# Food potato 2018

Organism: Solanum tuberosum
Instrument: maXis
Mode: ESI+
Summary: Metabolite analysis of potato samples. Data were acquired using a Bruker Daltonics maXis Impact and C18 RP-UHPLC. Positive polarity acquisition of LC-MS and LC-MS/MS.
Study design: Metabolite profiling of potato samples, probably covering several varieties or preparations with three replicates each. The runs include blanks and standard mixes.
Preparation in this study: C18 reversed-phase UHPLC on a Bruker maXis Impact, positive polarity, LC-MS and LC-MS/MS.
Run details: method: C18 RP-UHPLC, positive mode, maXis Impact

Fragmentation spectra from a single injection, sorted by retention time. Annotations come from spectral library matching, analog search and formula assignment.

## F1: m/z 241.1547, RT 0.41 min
strong (>30%): 241.1542 [C12H21N2O3+ (precursor)]
medium (5-30%): 84.0802 [C5H10N+ loss of C7H11NO3] 128.1077 [C7H14NO+ loss of C5H7NO2] 136.0753 196.0963 [C10H14NO3+ loss of C2H7N]
weak (<5%): 98.0989 103.0564 116.0687 119.0487 [C8H7O+ loss of C4H14N2O2] 120.0807 123.0451 126.0569 129.1034 130.0938 137.0801 144.1018 [C7H14NO2+ loss of C5H7NO] 147.0400 165.0550 168.1040 182.0826 197.1007 213.1598 [C11H21N2O2+ loss of CO]
Assignment: Composition C12H21N2O3+; not identified further. (p = 0.98)

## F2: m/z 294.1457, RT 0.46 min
strong (>30%): 120.0805 130.0493 [C5H8NO3+ loss of C9H12N2O]
medium (5-30%): 84.0451 [C4H6NO+] 84.0821 101.0704 103.0539 110.0714 121.0829 129.1017 130.0854 136.0711 147.0767 [C5H11N2O3+ loss of C9H9NO] 149.0472 166.0726
weak (<5%): 152.0571
Assignment: Level 3: C14H19N3O4 | [M+H]+ | Phe-Gln or isomer | NC(=O)CCC(NC(=O)C(N)Cc1ccccc1)C(=O)O

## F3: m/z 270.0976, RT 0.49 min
strong (>30%): 136.0613 139.0385 [C7H7O3+ loss of C5H9NO3]
medium (5-30%): 87.0451 [C4H7O2+ loss of C8H9NO4] 110.0704 111.0432 [C6H7O2+ loss of C6H9NO4] 120.0806 140.0448 167.0336 [C8H7O4+ loss of C4H9NO2]
weak (<5%): 121.0836
Assignment: Ion C12H16NO6+, likely [M+H]+ of C12H15NO6; structure open. (p = 0.98)

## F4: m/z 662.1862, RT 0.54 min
strong (>30%): 162.0214 [C5H8NO3S+] 163.0386 [C9H7O3+] 179.0483 233.0591 308.0907
medium (5-30%): 130.0507 [C5H8NO3+] 164.0434 180.0517 245.0587 291.0657 309.0942 310.0914 [C14H16NO7+] 662.1863 [C26H36N3O15S+ (precursor)]
weak (<5%): 76.0227 181.0440 [C4H9N2O6+] 234.0622
Assignment: Composition C26H36N3O15S+; not identified further. (p = 0.92)

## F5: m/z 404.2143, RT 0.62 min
strong (>30%): 86.0968 [C5H12N+] 115.0494 [C4H7N2O2+] 129.1011 157.0600 [C6H9N2O3+] 174.0877 [C6H12N3O3+] 185.0567 [C10H7N3O+•] 202.0818 [C7H12N3O4+] 270.1462
medium (5-30%): 120.0804 155.1185 [C8H15N2O+] 166.0846 167.0450 [C7H7N2O3+] 178.0572 183.1127 [C9H15N2O2+] 189.1226 [C8H17N2O3+] 198.0886 200.1400 203.0804 [C11H11N2O2+] 203.1379 [C9H19N2O3+] 216.0986 220.0964 [C12H14NO3+ loss of C4H16N4O4] 267.1665 [C9H23N4O5+ loss of C7H7NO2]
Assignment: Ion C16H30N5O7+, likely [M+H]+ of C16H29N5O7; structure open. (p = 0.95).
Chance of each structure for C16H29N5O7 [M+H]+: CC(C)CC(NC(=O)C(CC(N)=O)NC(=O)C(N)CO)C(=O)NC(C)C(=O)O (in silico) 0.12 | CCC(C)C(NC(=O)C(CC(N)=O)NC(=O)C(N)CO)C(=O)NC(C)C(=O)O (in silico) 0.04 | none of these 0.84

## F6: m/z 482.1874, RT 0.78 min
strong (>30%): 139.0382 [C7H7O3+] 171.0654 [C8H11O4+]
medium (5-30%): 85.0279 [C4H5O2+] 86.0955 115.0397 [C5H7O3+] 120.0808 127.0366 129.1022 130.0853 136.0753 139.0879 140.0398 143.1150 144.0682 162.0764 [C6H12NO4+] 163.0391 [C9H7O3+] 172.0686 185.1642 195.0638 [C10H11O4+] 207.0634 [C11H11O4+] 237.0754 [C12H13O5+] 249.0767 [C13H13O5+]
Assignment: Ion C19H32NO13+, likely [M+NH4]+ of C19H28O13; structure open. (p = 0.97)

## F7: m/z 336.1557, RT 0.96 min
strong (>30%): 136.0752
medium (5-30%): 116.0705 [C5H10NO2+] 137.0793 193.0963 [C10H13N2O2+ loss of C6H9NO3]
weak (<5%): 70.0657 [C4H8N+] 120.0811
Assignment: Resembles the [M+H]+ spectrum of tyrosyl-proline (NC(Cc1ccc(O)cc1)C(=O)N1CCCC1C(=O)O, m/z 279.1339); the precursor differs by +C2H3NO. Likely C16H21N3O5, observed as [M+H]+. The link is tentative.

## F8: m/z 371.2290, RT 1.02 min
strong (>30%): 169.1342 [C9H17N2O+] 197.1286 [C10H17N2O2+ loss of C7H14N2O3]
medium (5-30%): 70.0657 [C4H8N+] 72.0814 [C4H10N+] 86.0962 [C5H12N+] 129.1022 130.0499 [C5H8NO3+] 147.0749 [C5H11N2O3+] 163.0386 [C9H7O3+] 170.1375 171.1463 175.1123 [C12H15O+ loss of C5H16N4O4] 199.1473 [C15H19+ loss of C2H12N4O5]
weak (<5%): 84.0431 141.1043
Assignment: Ion C17H31N4O5+, likely [M+H]+ of C17H30N4O5; structure open. (p = 0.97).
Chance of each structure for C17H30N4O5 [M+H]+: CC(C)C(NC(=O)C1CCCN1)C(=O)NC(C(=O)NCC(=O)O)C(C)C (in silico) 0.09 | CC(C)C(NC(=O)CNC(=O)C(NC(=O)C1CCCN1)C(C)C)C(=O)O (in silico) 0.04 | none of these 0.87

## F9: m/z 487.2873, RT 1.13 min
strong (>30%): 147.0754 [C5H11N2O3+] 182.1285 [C9H16N3O+] 183.1133 [C9H15N2O2+] 200.1388 [C9H18N3O2+] 228.1343 [C10H18N3O3+] 260.1607 [C11H22N3O4+]
medium (5-30%): 86.0966 [C5H12N+] 101.0701 [C4H9N2O+] 102.0916 [C5H12NO+] 129.1036 130.0501 [C5H8NO3+] 138.0916 [C8H12NO+] 155.1156 184.1146 185.1659 201.1407 210.1226 [C10H16N3O2+] 211.1137 323.2027 [C11H27N6O5+ loss of C10H12O2] 341.2202 469.2767 [C21H37N6O6+ loss of H2O] 485.3605
Assignment: Ion C21H39N6O7+, likely [M+H]+ of C21H38N6O7; structure open. (p = 0.97).
Chance of each structure for C21H38N6O7 [M+H]+: CC(C)CC(NC(=O)C(NC(=O)C(N)CCC(N)=O)C(C)C)C(=O)NC(CCC(N)=O)C(=O)O (in silico) 0.11 | CCC(C)C(NC(=O)C(NC(=O)C(N)CCC(N)=O)C(C)C)C(=O)NC(CCC(N)=O)C(=O)O (in silico) 0.04 | none of these 0.85

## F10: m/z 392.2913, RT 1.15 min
strong (>30%): 145.0281 [C9H5O2+] 177.0546 [C10H9O3+]
medium (5-30%): 100.1122 [C6H14N+] 178.0579 392.2909 [C22H38N3O3+ (precursor)]
weak (<5%): 126.1279 [C8H16N+] 149.0595 [C9H9O2+] 216.2439 [C12H30N3+ loss of C10H8O3]
Assignment: Ion C22H38N3O3+, likely [M+H]+ of C22H37N3O3; structure open. (p = 0.96).
Chance of each structure for C22H37N3O3 [M+H]+: COc1cc(C=CC(=O)N(CCCCN(C)C)CCCCN(C)C)ccc1O (in silico) 0.21 | none of these 0.79

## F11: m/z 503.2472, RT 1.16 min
strong (>30%): 102.0542 [C4H8NO2+] 156.0766 [C6H10N3O2+] 197.1288 [C10H17N2O2+] 216.0976 [C8H14N3O4+] 242.1499 [C11H20N3O3+] 243.1342 244.0921 [C9H14N3O5+] 260.1603 [C11H22N3O4+] 372.1527
medium (5-30%): 84.0448 [C4H6NO+] 101.0697 [C4H9N2O+] 110.0724 129.0648 [C5H9N2O2+] 132.1019 [C6H14NO2+] 157.0610 [C6H9N2O3+] 171.0757 [C7H11N2O3+] 177.0555 [C10H9O3+] 181.0591 199.0723 226.0818 [C9H12N3O4+] 240.0987 268.0920 [C11H14N3O5+]
Assignment: Ion C20H35N6O9+, likely [M+H]+ of C20H34N6O9; structure open. Likely class: Polypeptides. (p = 0.95)

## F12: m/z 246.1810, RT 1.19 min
strong (>30%): 84.0807 [C5H10N+ loss of C6H14N2O3] 129.1033
medium (5-30%): 85.0833 86.0965 [C5H12N+ loss of C6H12N2O3] 120.0807 127.0863 [C6H11N2O+ loss of C5H13NO2] 130.0860 [C6H12NO2+ loss of C5H12N2O] 136.0754 147.1127 [C6H15N2O2+ loss of C5H9NO] 212.1241
Assignment: Ion C11H24N3O3+, likely [M+H]+ of C11H23N3O3; structure open. (p = 0.97)

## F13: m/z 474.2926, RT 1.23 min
strong (>30%): 86.0968 [C5H12N+] 130.0864 [C6H12NO2+] 147.1120 [C6H15N2O2+] 187.1444 [C9H19N2O2+] 197.0919 [C9H13N2O3+] 215.1025 [C9H15N2O4+] 260.1968 [C12H26N3O3+] 282.1809 [C14H24N3O3+ loss of C7H16N2O4] 474.2926 [C21H40N5O7+ (precursor)]
medium (5-30%): 74.0604 [C3H8NO+] 84.0810 [C5H10N+] 114.0555 [C5H8NO2+] 129.1030 169.0977 [C8H13N2O2+] 169.1341 [C9H17N2O+] 187.1086 [C8H15N2O3+] 188.1473 195.0103 300.1933 [C19H26NO2+ loss of C2H14N4O5] 310.1778 361.2465 456.2816 [C21H38N5O6+ loss of H2O]
Assignment: Ion C21H40N5O7+, likely [M+H]+ of C21H39N5O7; structure open. (p = 0.98).
Chance of each structure for C21H39N5O7 [M+H]+: CC(=O)NC(C)C(=O)NC(C(=O)NC(CC(C)C)C(=O)NC(CCCCN)C(=O)O)C(C)O (in silico) 0.13 | none of these 0.87

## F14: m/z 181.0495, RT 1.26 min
strong (>30%): 107.0486 [C7H7O+ loss of C2H2O3] 135.0432 [C8H7O2+ loss of CH2O2]
medium (5-30%): 79.0551 [C6H7+ loss of C3H2O4] 84.0807 91.0541 [C7H7+ loss of C2H2O4] 105.0422 108.0520 179.1398
weak (<5%): 86.0963 119.0481 [C8H7O+ loss of CH2O3] 134.0347 136.0727
Assignment: Precursor ion composition C9H9O4+; no structure assigned.

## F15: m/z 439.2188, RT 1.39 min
strong (>30%): 129.1008 131.0813 [C5H11N2O2+] 136.0755 159.0763 [C6H11N2O3+] 182.0812 [C9H12NO3+]
medium (5-30%): 72.0828 74.0601 [C3H8NO+] 110.0719 [C5H8N3+] 113.0714 [C5H9N2O+] 130.1046 160.0792 165.0536 [C9H9O3+] 213.1257 [C15H17O+] 230.1480 [C10H20N3O3+] 258.1456 281.1521 317.0663
weak (<5%): 115.0493 [C4H7N2O2+] 123.0476 137.0782 141.0660 [C6H9N2O2+] 183.0837
Assignment: Ion C20H31N4O7+, likely [M+H]+ of C20H30N4O7; structure open. (p = 1.00).
Chance of each structure for C20H30N4O7 [M+H]+: CC(C)C(NC(=O)CNC(=O)C(N)C(C)O)C(=O)NC(Cc1ccc(O)cc1)C(=O)O (in silico) 0.18 | none of these 0.82

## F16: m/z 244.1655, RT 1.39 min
strong (>30%): 129.1023
medium (5-30%): 84.0809 [C5H10N+ loss of C6H12N2O3] 86.0956 [C5H12N+ loss of C6H10N2O3] 120.0793 130.1055 139.0847 141.1037
Assignment: Ion C11H22N3O3+, likely [M+H]+ of C11H21N3O3; structure open. (p = 0.91)

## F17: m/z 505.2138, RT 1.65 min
strong (>30%): 217.0815 [C8H13N2O5+] 243.1336 [C11H19N2O4+] 245.0764 [C9H13N2O6+]
medium (5-30%): 84.0449 [C4H6NO+] 86.0951 [C5H12N+] 102.0547 [C4H8NO2+] 120.0814 132.1015 [C6H14NO2+] 172.0602 [C7H10NO4+] 173.0911 [C7H13N2O3+] 181.0595 [C8H9N2O3+] 185.1637 [C10H21N2O+] 191.1177 [C11H15N2O+] 197.1284 [C10H17N2O2+] 199.0714 [C8H11N2O4+] 213.1586 [C11H21N2O2+] 218.0817 [C12H12NO3+] 219.1149 [C17H15+] 222.1158 [C15H14N2+•] 241.0826 [C10H13N2O5+] 348.1562 [C17H22N3O5+ loss of C3H11NO6] 374.1241 [C19H20NO7+ loss of CH13N3O4]
Assignment: Ion C20H33N4O11+, likely [M+H]+ of C20H32N4O11; structure open. (p = 0.95).
Chance of each structure for C20H32N4O11 [M+H]+: CC(C)CC(NC(=O)C(CCC(=O)O)NC(=O)C(CCC(=O)O)NC(=O)C(N)CC(=O)O)C(=O)O (in silico) 0.08 | CCC(C)C(NC(=O)C(CCC(=O)O)NC(=O)C(CCC(=O)O)NC(=O)C(N)CC(=O)O)C(=O)O (in silico) 0.04 | none of these 0.88

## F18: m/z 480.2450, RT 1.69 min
strong (>30%): 129.0650 [C5H9N2O2+] 143.1176 [C7H15N2O+] 155.0817 [C7H11N2O2+] 200.1026 [C8H14N3O3+]
medium (5-30%): 72.0819 101.0705 [C4H9N2O+] 136.0751 165.0545 [C9H9O3+] 172.1077 [C7H14N3O2+] 182.0797 [C9H12NO3+] 200.1382 [C9H18N3O2+] 201.1045 228.1336 [C10H18N3O3+] 271.1769 281.1493 [C14H21N2O4+ loss of C8H13N3O3] 299.1701 [C13H23N4O4+ loss of C9H11NO3]
weak (<5%): 282.1489 [C18H20NO2+ loss of C4H14N4O5]
Assignment: Ion C22H34N5O7+, likely [M+H]+ of C22H33N5O7; structure open. Likely class: Polypeptides. (p = 0.98).
Chance of each structure for C22H33N5O7 [M+H]+: CC(N)C(=O)NCC(=O)NC(C)C(=O)NC(C(=O)NC(Cc1ccc(O)cc1)C(=O)O)C(C)C (in silico) 0.13 | CC(NC(=O)C(N)CCC(N)=O)C(=O)NC(C(=O)NC(Cc1ccc(O)cc1)C(=O)O)C(C)C (in silico) 0.04 | none of these 0.83

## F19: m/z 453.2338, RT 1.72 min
strong (>30%): 145.0961 [C6H13N2O2+] 173.0930 [C10H11N3+•]
medium (5-30%): 72.0810 [C4H10N+] 136.0752 143.1164 [C7H15N2O+] 146.0981 165.0541 [C9H9O3+] 182.0811 [C9H12NO3+] 222.1095 272.1630 [C17H22NO2+ loss of C4H11N3O5] 281.1483 [C14H21N2O4+ loss of C7H12N2O3] 317.0675
weak (<5%): 74.0600 [C3H8NO+] 171.1129 [C8H15N2O2+]
Assignment: Ion C21H33N4O7+, likely [M+H]+ of C21H32N4O7; structure open. Likely class: Polypeptides. (p = 0.99).
Chance of each structure for C21H32N4O7 [M+H]+: CC(NC(=O)C(N)C(C)O)C(=O)NC(C(=O)NC(Cc1ccc(O)cc1)C(=O)O)C(C)C (in silico) 0.20 | none of these 0.80

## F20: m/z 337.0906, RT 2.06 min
strong (>30%): 163.0386 [C9H7O3+ loss of C7H10O5]
medium (5-30%): 117.0329 [C8H5O+] 135.0421 145.0292 [C9H5O2+ loss of C7H12O6] 164.0417
weak (<5%): 337.0915 [C16H17O8+ (precursor)]
Assignment: Ion C16H17O8+, likely [M+H]+ of C16H16O8; structure open. (p = 0.81).
Chance of each structure for C16H16O8 [M+H]+: Dactylifric acid, O=C(C=Cc1ccc(O)c(O)c1)OC1C=C(C(=O)O)CC(O)C1O 0.14 | 3-Caffeoylquinic acid lactone, O=C(C=Cc1ccc(O)c(O)c1)OC1CC2(O)CC(OC2=O)C1O 0.09 | 4-o-caffeoylshikimic acid, O=C(C=Cc1ccc(O)c(O)c1)OC1C(O)C=C(C(=O)O)CC1O 0.07 | O=C(C=Cc1ccc(O)c(O)c1)OC12CC(O)C(O)C(C1)OC2=O 0.05 | none of these 0.65

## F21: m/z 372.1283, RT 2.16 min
strong (>30%): 163.0383 [C9H7O3+]
medium (5-30%): 135.0430 [C8H7O2+] 145.0279 [C9H5O2+] 164.0417
weak (<5%): 273.0271
Assignment: Ion C16H22NO9+, likely [M+NH4]+ of C16H18O9; structure open. (p = 0.99)

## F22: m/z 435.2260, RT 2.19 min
strong (>30%): 86.0960 [C5H12N+] 127.0853 [C6H11N2O+] 175.0888 [C7H15N2OS+] 203.0834
medium (5-30%): 104.0522 [C4H10NS+] 128.0885 155.0798 [C7H11N2O2+] 163.0387 [C9H7O3+] 172.1139 [C9H18NS+] 176.0919 215.1372 [C10H19N2O3+] 217.1364 [C10H21N2OS+] 233.1470 [C10H21N2O4+]
weak (<5%): 84.0796 [C5H10N+] 204.0875
Assignment: Ion C18H35N4O6S+, likely [M+H]+ of C18H34N4O6S; structure open. (p = 0.96).
Chance of each structure for C18H34N4O6S [M+H]+: CSCCC(NC(=O)C(C)N)C(=O)NC(CC(C)C)C(=O)NC(C(=O)O)C(C)O (in silico) 0.09 | CCC(C)C(NC(=O)C(CCSC)NC(=O)C(C)N)C(=O)NC(C(=O)O)C(C)O (in silico) 0.04 | none of these 0.87

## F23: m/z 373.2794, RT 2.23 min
strong (>30%): 84.0805 [C5H10N+] 129.1010 163.0379 [C9H7O3+]
medium (5-30%): 86.0963 [C5H12N+] 135.0431 [C8H7O2+] 145.0275 [C9H5O2+] 152.1430 [C10H18N+] 164.0405 197.1634 [C11H21N2O+ loss of C7H16N2O3] 214.1890 [C11H24N3O+ loss of C7H13NO3] 224.1753 [C12H22N3O+ loss of C6H15NO3] 242.1862 [C12H24N3O2+ loss of C6H13NO2] 273.0267 373.2792 [C18H37N4O4+ (precursor)]
weak (<5%): 130.1025 237.0059 245.1847 [C12H25N2O3+ loss of C6H12N2O] 255.0166
Assignment: Ion C18H37N4O4+, likely [M+H]+ of C18H36N4O4; structure open. (p = 0.97)

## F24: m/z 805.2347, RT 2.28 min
strong (>30%): 167.0327 [C8H7O4+] 209.0427 [C10H9O5+] 335.0742 [C16H15O8+]
medium (5-30%): 168.0357 210.0457 317.0636 [C16H13O7+] 336.0773
weak (<5%): 359.0738 [C18H15O8+]
Assignment: Ion C34H45O22+, likely [M+H]+ of C34H44O22; structure open. (p = 0.99)

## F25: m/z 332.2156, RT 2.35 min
strong (>30%): 120.0795 128.1058 [C7H14NO+] 173.1273 [C8H17N2O2+ loss of C7H13NO3] 188.0690
medium (5-30%): 70.0664 72.0797 [C4H10N+] 84.0450 [C4H6NO+] 84.0815 [C5H10N+] 86.0961 [C5H12N+] 101.0703 [C4H9N2O+] 110.0705 [C5H8N3+] 129.1003 136.0727 144.0762 [C5H10N3O2+ loss of C10H20O3] 146.0585 [C9H8NO+ loss of C6H22N2O4] 155.1176 [C8H15N2O+ loss of C7H15NO4] 156.0767 [C6H10N3O2+ loss of C9H20O3] 159.0908 [C10H11N2+ loss of C5H19NO5] 174.1299 225.1017
weak (<5%): 187.1447 [C9H19N2O2+ loss of C6H11NO3] 231.1731
Assignment: Ion C15H30N3O5+, likely [M+H]+ of C15H29N3O5; structure open. (p = 0.97).
Chance of each structure for C15H29N3O5 [M+H]+: Thr-Val-Leu, CC(C)CC(NC(=O)C(NC(=O)C(N)C(C)O)C(C)C)C(=O)O 0.13 | Thr-Val-Ile, CCC(C)C(NC(=O)C(NC(=O)C(N)C(C)O)C(C)C)C(=O)O 0.07 | none of these 0.80
